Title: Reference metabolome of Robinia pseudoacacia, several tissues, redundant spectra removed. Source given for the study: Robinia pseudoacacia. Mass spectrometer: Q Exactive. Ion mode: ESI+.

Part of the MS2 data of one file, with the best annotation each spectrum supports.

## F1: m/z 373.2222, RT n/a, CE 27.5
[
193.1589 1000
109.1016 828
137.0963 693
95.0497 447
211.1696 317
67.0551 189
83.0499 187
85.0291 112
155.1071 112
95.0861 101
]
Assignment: Likely formula C19H32O7 ([M+H]+, ion C19H33O7+).
Peak formulas, by exact mass: 211.1696 C13H23O2+ loss of C6H10O5; 193.1589 C13H21O+ loss of C6H12O6; 155.1071 C9H15O2+; 137.0963 C9H13O+; 109.1016 C8H13+; 95.0861 C7H11+; 95.0497 C6H7O+; 85.0291 C4H5O2+; 83.0499 C5H7O+; 67.0551 C5H7+

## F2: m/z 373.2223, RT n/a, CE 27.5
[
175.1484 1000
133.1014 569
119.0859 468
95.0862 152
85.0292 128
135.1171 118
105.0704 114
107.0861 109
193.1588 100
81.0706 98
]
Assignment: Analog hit: Linarionoside B | CC1=C(CCC(C)OC2OC(CO)C(O)C(O)C2O)C(C)(C)CC(O)C1 | [M+H]+ | delta -2.0157 | -H2. Ion C19H33O7+, neutral C19H32O7. The scaffold is a hypothesis.
Peak formulas, by exact mass: 193.1588 C13H21O+ loss of C6H12O6; 175.1484 C13H19+ loss of C6H14O7; 135.1171 C10H15+; 133.1014 C10H13+; 119.0859 C9H11+; 107.0861 C8H11+; 105.0704 C8H9+; 95.0862 C7H11+; 85.0292 C4H5O2+; 81.0706 C6H9+

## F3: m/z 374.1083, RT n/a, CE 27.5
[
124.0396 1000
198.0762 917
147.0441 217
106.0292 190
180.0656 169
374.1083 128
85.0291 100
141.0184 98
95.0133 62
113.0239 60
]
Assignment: The ion is C15H20NO10+. Class: Organooxygen compounds.
Peak formulas, by exact mass: 374.1083 C15H20NO10+ (precursor); 198.0762 C9H12NO4+ loss of C6H8O6; 180.0656 C9H10NO3+ loss of C6H10O7; 147.0441 C9H7O2+; 141.0184 C6H5O4+; 124.0396 C6H6NO2+; 113.0239 C5H5O3+; 106.0292 C6H4NO+; 95.0133 C5H3O2+; 85.0291 C4H5O2+

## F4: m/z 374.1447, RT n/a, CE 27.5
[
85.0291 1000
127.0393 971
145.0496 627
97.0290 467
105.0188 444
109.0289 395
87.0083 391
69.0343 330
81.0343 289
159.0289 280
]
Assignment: Likely formula C16H20O9 ([M+NH4]+, ion C16H24NO9+).
Peak formulas, by exact mass: 159.0289 C6H7O5+; 145.0496 C6H9O4+; 127.0393 C6H7O3+; 109.0289 C6H5O2+; 105.0188 C3H5O4+; 97.0290 C5H5O2+; 87.0083 C3H3O3+; 85.0291 C4H5O2+; 81.0343 C5H5O+; 69.0343 C4H5O+

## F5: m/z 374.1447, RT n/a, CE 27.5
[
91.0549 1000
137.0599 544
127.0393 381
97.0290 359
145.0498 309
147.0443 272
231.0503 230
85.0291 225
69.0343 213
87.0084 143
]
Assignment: The ion is C16H24NO9+.
Peak formulas, by exact mass: 231.0503 C9H11O7+ loss of C7H13NO2; 147.0443 C9H7O2+; 145.0498 C6H9O4+; 137.0599 C8H9O2+; 127.0393 C6H7O3+; 97.0290 C5H5O2+; 91.0549 C7H7+; 87.0084 C3H3O3+; 85.0291 C4H5O2+; 69.0343 C4H5O+

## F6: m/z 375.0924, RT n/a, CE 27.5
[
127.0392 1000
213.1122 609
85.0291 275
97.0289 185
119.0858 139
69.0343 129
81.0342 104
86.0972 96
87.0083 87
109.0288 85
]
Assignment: Best ion formula, uncertain: C15H19O11+.
Peak formulas, by exact mass: 213.1122 C11H17O4+ loss of C4H2O7; 127.0392 C6H7O3+; 119.0858 C9H11+; 109.0288 C6H5O2+; 97.0289 C5H5O2+; 87.0083 C3H3O3+; 85.0291 C4H5O2+; 81.0342 C5H5O+; 69.0343 C4H5O+

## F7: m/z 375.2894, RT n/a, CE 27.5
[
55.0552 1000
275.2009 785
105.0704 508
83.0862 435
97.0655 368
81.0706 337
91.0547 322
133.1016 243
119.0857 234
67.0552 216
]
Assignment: The ion is C24H39O3+.
Peak formulas, by exact mass: 275.2009 C18H27O2+ loss of C6H12O; 133.1016 C10H13+; 119.0857 C9H11+; 105.0704 C8H9+; 97.0655 C6H9O+; 91.0547 C7H7+; 83.0862 C6H11+; 81.0706 C6H9+; 67.0552 C5H7+; 55.0552 C4H7+

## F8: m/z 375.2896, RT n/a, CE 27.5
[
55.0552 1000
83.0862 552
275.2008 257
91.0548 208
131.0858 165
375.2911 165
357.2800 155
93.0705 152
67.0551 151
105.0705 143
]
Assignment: The ion is C24H39O3+.
Peak formulas, by exact mass: 375.2911 C24H39O3+ (precursor); 357.2800 C24H37O2+ loss of H2O; 275.2008 C18H27O2+ loss of C6H12O; 131.0858 C10H11+; 105.0705 C8H9+; 93.0705 C7H9+; 91.0548 C7H7+; 83.0862 C6H11+; 67.0551 C5H7+; 55.0552 C4H7+

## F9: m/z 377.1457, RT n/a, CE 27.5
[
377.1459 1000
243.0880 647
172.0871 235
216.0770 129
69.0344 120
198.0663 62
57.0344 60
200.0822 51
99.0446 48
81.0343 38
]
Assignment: Riboflavin, C17H20N4O6, [M+H]+, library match (level 2). SMILES Cc1cc2nc3c(=O)[nH]c(=O)nc-3n(CC(O)C(O)C(O)CO)c2cc1C. Belongs to Organoheterocyclic compounds / Pteridines and derivatives.
Peak formulas, by exact mass: 377.1459 C17H21N4O6+ (precursor); 243.0880 C12H11N4O2+ loss of C5H10O4; 216.0770 C11H10N3O2+ loss of C6H11NO4; 200.0822 C11H10N3O+ loss of C6H11NO5; 198.0663 C11H8N3O+ loss of C6H13NO5; 172.0871 C10H10N3+; 99.0446 C5H7O2+; 81.0343 C5H5O+; 69.0344 C4H5O+; 57.0344 C3H5O+

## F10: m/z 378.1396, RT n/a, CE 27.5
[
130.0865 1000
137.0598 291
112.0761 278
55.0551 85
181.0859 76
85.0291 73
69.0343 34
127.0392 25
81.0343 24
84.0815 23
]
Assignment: The ion is C15H24NO10+.
Peak formulas, by exact mass: 181.0859 C10H13O3+ loss of C5H11NO7; 137.0598 C8H9O2+; 130.0865 C6H12NO2+; 112.0761 C6H10NO+; 85.0291 C4H5O2+; 55.0551 C4H7+

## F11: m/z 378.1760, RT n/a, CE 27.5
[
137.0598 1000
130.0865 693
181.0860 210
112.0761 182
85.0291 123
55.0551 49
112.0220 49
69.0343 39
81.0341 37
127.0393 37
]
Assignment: Best ion formula, uncertain: C16H28NO9+.
Peak formulas, by exact mass: 181.0860 C10H13O3+ loss of C6H15NO6; 137.0598 C8H9O2+; 85.0291 C4H5O2+; 55.0551 C4H7+

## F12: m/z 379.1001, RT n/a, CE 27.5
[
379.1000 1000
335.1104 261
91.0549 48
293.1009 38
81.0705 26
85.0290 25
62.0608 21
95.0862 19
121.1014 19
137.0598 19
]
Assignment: Likely formula C16H20O9 ([M+Na]+, ion C16H20NaO9+).
Peak formulas, by exact mass: 379.1000 C16H20NaO9+ (precursor); 335.1104 C15H20NaO7+ loss of CO2; 293.1009 C13H18NaO6+ loss of C3H2O3; 137.0598 C8H9O2+; 121.1014 C9H13+; 95.0862 C7H11+; 91.0549 C7H7+; 85.0290 C4H5O2+; 81.0705 C6H9+
Structure candidates for C16H20O9 [M+Na]+, most likely first: O=C(O)CC(=O)OCC1OC(OCc2ccccc2)C(O)C(O)C1O, p=0.53; none of these, p=0.47

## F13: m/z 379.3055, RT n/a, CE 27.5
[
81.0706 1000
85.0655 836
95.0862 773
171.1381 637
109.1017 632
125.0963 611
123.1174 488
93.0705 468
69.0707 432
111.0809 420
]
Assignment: Likely formula C20H42O6 ([M+H]+, ion C20H43O6+).
Peak formulas, by exact mass: 171.1381 C10H19O2+; 125.0963 C8H13O+; 123.1174 C9H15+; 111.0809 C7H11O+; 109.1017 C8H13+; 95.0862 C7H11+; 93.0705 C7H9+; 85.0655 C5H9O+; 81.0706 C6H9+; 69.0707 C5H9+

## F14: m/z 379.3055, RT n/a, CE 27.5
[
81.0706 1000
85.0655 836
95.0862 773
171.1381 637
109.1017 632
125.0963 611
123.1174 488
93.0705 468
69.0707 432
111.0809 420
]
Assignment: Likely formula C20H42O6 ([M+H]+, ion C20H43O6+).
Peak formulas, by exact mass: 171.1381 C10H19O2+; 125.0963 C8H13O+; 123.1174 C9H15+; 111.0809 C7H11O+; 109.1017 C8H13+; 95.0862 C7H11+; 93.0705 C7H9+; 85.0655 C5H9O+; 81.0706 C6H9+; 69.0707 C5H9+

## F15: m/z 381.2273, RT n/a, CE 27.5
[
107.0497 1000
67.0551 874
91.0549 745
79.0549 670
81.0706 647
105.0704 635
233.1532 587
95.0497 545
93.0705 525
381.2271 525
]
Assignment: The ion is C21H33O6+.
Peak formulas, by exact mass: 381.2271 C21H33O6+ (precursor); 233.1532 C15H21O2+ loss of C6H12O4; 107.0497 C7H7O+; 105.0704 C8H9+; 95.0497 C6H7O+; 93.0705 C7H9+; 91.0549 C7H7+; 81.0706 C6H9+; 79.0549 C6H7+; 67.0551 C5H7+

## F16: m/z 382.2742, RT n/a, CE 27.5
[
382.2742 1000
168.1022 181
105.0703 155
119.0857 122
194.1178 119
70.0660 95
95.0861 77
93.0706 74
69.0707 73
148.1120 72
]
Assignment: The ion is C25H36NO2+.
Peak formulas, by exact mass: 382.2742 C25H36NO2+ (precursor); 194.1178 C11H16NO2+ loss of C14H20; 168.1022 C9H14NO2+; 148.1120 C10H14N+; 119.0857 C9H11+; 105.0703 C8H9+; 95.0861 C7H11+; 93.0706 C7H9+; 70.0660 C4H8N+; 69.0707 C5H9+

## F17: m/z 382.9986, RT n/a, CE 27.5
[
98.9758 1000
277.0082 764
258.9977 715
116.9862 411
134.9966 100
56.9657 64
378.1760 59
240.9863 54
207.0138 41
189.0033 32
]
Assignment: Unassigned.

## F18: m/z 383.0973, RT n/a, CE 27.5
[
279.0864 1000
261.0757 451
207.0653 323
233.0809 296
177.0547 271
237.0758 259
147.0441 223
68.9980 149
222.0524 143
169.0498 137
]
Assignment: The ion is C17H19O10+.
Peak formulas, by exact mass: 279.0864 C14H15O6+ loss of C3H4O4; 261.0757 C14H13O5+ loss of C3H6O5; 237.0758 C12H13O5+ loss of C5H6O5; 233.0809 C13H13O4+ loss of C4H6O6; 222.0524 C11H10O5+•; 207.0653 C11H11O4+ loss of C6H8O6; 177.0547 C10H9O3+; 169.0498 C8H9O4+; 147.0441 C9H7O2+; 68.9980 C3HO2+

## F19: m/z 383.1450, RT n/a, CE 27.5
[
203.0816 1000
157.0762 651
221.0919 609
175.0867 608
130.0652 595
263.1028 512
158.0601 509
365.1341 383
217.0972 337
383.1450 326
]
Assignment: Likely formula C17H22N2O8 ([M+H]+, ion C17H23N2O8+).
Peak formulas, by exact mass: 383.1450 C17H23N2O8+ (precursor); 365.1341 C17H21N2O7+ loss of H2O; 263.1028 C13H15N2O4+ loss of C4H8O4; 221.0919 C11H13N2O3+ loss of C6H10O5; 217.0972 C12H13N2O2+ loss of C5H10O6; 203.0816 C11H11N2O2+ loss of C6H12O6; 175.0867 C10H11N2O+; 158.0601 C10H8NO+; 157.0762 C10H9N2+; 130.0652 C9H8N+

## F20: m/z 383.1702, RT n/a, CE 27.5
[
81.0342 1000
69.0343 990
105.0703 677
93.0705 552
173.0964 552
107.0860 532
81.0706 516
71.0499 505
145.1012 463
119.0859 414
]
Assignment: The ion is C19H27O8+.
Peak formulas, by exact mass: 173.0964 C12H13O+; 145.1012 C11H13+; 119.0859 C9H11+; 107.0860 C8H11+; 105.0703 C8H9+; 93.0705 C7H9+; 81.0706 C6H9+; 81.0342 C5H5O+; 71.0499 C4H7O+; 69.0343 C4H5O+

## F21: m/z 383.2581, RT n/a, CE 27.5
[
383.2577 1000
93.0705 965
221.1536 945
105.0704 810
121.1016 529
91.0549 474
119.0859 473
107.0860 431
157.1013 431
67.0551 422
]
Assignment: Level 3: related to the [M+H-H2O]+ ion of terpestacin, CC1=CCC2(C)C(=O)C(O)=C(C(C)CO)C2CC=C(C)C(O)CCC(C)=CCC1, with -H2 (-2.0157 Da). That gives C25H35O3+. Treat the relationship as a lead only.
Peak formulas, by exact mass: 383.2577 C25H35O3+ (precursor); 157.1013 C12H13+; 121.1016 C9H13+; 119.0859 C9H11+; 107.0860 C8H11+; 105.0704 C8H9+; 93.0705 C7H9+; 91.0549 C7H7+

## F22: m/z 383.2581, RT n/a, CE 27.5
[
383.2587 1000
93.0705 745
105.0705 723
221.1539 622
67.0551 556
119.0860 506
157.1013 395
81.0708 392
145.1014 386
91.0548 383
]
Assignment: Level 3: related to the [M+H-H2O]+ ion of 5-[2-(furan-3-yl)ethyl]-8-hydroxy-5,6,8a-trimethyl-3,4,4a,6,7,8-hexahydronaphthalene-1-carboxylic acid, CC1CC(O)C2(C)C(C(=O)O)=CCCC2C1(C)CCc1ccoc1, with +C5H8 (+68.0626 Da). Ion formula C25H35O3+. The formula is firmer than the structure.
Peak formulas, by exact mass: 383.2587 C25H35O3+ (precursor); 157.1013 C12H13+; 145.1014 C11H13+; 119.0860 C9H11+; 105.0705 C8H9+; 93.0705 C7H9+; 91.0548 C7H7+; 81.0708 C6H9+; 67.0551 C5H7+

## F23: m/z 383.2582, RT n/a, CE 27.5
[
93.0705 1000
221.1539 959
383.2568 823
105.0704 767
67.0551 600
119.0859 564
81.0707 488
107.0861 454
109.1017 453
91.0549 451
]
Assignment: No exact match. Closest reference: 5-[2-(furan-3-yl)ethyl]-8-hydroxy-5,6,8a-trimethyl-3,4,4a,6,7,8-hexahydronaphthalene-1-carboxylic acid, CC1CC(O)C2(C)C(C(=O)O)=CCCC2C1(C)CCc1ccoc1 ([M+H-H2O]+ 315.1955), shifted by +68.0626 (+C5H8). Ion formula C25H35O3+. The scaffold is a hypothesis.
Peak formulas, by exact mass: 383.2568 C25H35O3+ (precursor); 119.0859 C9H11+; 109.1017 C8H13+; 107.0861 C8H11+; 105.0704 C8H9+; 93.0705 C7H9+; 91.0549 C7H7+; 81.0707 C6H9+; 67.0551 C5H7+

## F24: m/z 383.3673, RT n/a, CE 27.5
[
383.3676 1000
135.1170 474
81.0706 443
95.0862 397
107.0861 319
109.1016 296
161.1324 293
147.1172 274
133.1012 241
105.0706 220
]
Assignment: The ion is C28H47+. Class: Steroids and steroid derivatives.
Peak formulas, by exact mass: 383.3676 C28H47+ (precursor); 161.1324 C12H17+; 147.1172 C11H15+; 135.1170 C10H15+; 133.1012 C10H13+; 109.1016 C8H13+; 107.0861 C8H11+; 105.0706 C8H9+; 95.0862 C7H11+; 81.0706 C6H9+
Structure candidates, most likely first: Campesterol, CC(C)C(C)CCC(C)C1CCC2C3CC=C4CC(O)CCC4(C)C3CCC12C as [M+H-H2O]+, p=0.10; 6alpha-hydroxycampestanol, CC(C)C(C)CCC(C)C1CCC2C3CC(O)C4CC(O)CCC4(C)C3CCC12C as [M+H-2H2O]+, p=0.06; none of these, p=0.84

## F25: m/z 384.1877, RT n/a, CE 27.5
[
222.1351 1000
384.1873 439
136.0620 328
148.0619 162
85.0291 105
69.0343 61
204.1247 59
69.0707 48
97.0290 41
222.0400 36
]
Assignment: Likely formula C16H25N5O6 ([M+H]+, ion C16H26N5O6+).
Peak formulas, by exact mass: 384.1873 C16H26N5O6+ (precursor); 222.1351 C10H16N5O+ loss of C6H10O5; 204.1247 C10H14N5+ loss of C6H12O6; 148.0619 C6H6N5+; 136.0620 C5H6N5+; 97.0290 C5H5O2+; 85.0291 C4H5O2+; 69.0707 C5H9+; 69.0343 C4H5O+
Structure candidates for C16H25N5O6 [M+H]+, most likely first: Dihydrozeatin O-Glucoside, CC(CCNc1ncnc2[nH]cnc12)COC1OC(CO)C(O)C(O)C1O, p=0.22; Dihydrozeatin-9-glucoside, CC(CO)CCNc1ncnc2c1ncn2C1OC(CO)C(O)C(O)C1O, p=0.20; dihydrozeatin-7-N-glucose, CC(CO)CCNc1ncnc2ncn(C3OC(CO)C(O)C(O)C3O)c12, p=0.19; none of these, p=0.39

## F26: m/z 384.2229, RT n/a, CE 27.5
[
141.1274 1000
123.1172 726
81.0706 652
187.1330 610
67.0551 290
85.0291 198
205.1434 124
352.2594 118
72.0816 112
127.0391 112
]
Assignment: Likely formula C16H30O9 ([M+NH4]+, ion C16H34NO9+).
Peak formulas, by exact mass: 205.1434 C10H21O4+ loss of C6H13NO5; 187.1330 C10H19O3+ loss of C6H15NO6; 141.1274 C9H17O+; 127.0391 C6H7O3+; 123.1172 C9H15+; 85.0291 C4H5O2+; 81.0706 C6H9+; 67.0551 C5H7+

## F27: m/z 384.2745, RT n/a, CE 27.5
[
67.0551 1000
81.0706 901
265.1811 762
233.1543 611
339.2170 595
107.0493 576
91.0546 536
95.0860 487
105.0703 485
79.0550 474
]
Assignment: The ion is C21H38NO5+.
Peak formulas, by exact mass: 339.2170 C19H31O5+ loss of C2H7N; 265.1811 C16H25O3+ loss of C5H13NO2; 107.0493 C7H7O+; 105.0703 C8H9+; 95.0860 C7H11+; 91.0546 C7H7+; 81.0706 C6H9+; 79.0550 C6H7+; 67.0551 C5H7+

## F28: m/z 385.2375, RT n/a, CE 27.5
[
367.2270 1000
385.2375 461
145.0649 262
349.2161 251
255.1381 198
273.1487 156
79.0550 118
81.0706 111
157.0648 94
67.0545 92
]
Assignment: The ion is C24H33O4+.
Peak formulas, by exact mass: 385.2375 C24H33O4+ (precursor); 367.2270 C24H31O3+ loss of H2O; 349.2161 C24H29O2+ loss of 2 H2O; 273.1487 C17H21O3+ loss of C7H12O; 255.1381 C17H19O2+ loss of C7H14O2; 157.0648 C11H9O+; 145.0649 C10H9O+; 81.0706 C6H9+; 79.0550 C6H7+; 67.0545 C5H7+

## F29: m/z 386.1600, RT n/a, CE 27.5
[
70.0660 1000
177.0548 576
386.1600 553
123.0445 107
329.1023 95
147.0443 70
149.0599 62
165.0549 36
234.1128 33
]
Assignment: No confident match or formula.

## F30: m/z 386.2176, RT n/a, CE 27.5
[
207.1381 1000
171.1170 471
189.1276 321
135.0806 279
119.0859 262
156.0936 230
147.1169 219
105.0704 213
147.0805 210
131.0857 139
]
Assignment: Likely formula C19H28O7 ([M+NH4]+, ion C19H32NO7+).
Peak formulas, by exact mass: 207.1381 C13H19O2+ loss of C6H13NO5; 189.1276 C13H17O+ loss of C6H15NO6; 171.1170 C13H15+; 156.0936 C12H12+•; 147.1169 C11H15+; 147.0805 C10H11O+; 135.0806 C9H11O+; 131.0857 C10H11+; 119.0859 C9H11+; 105.0704 C8H9+
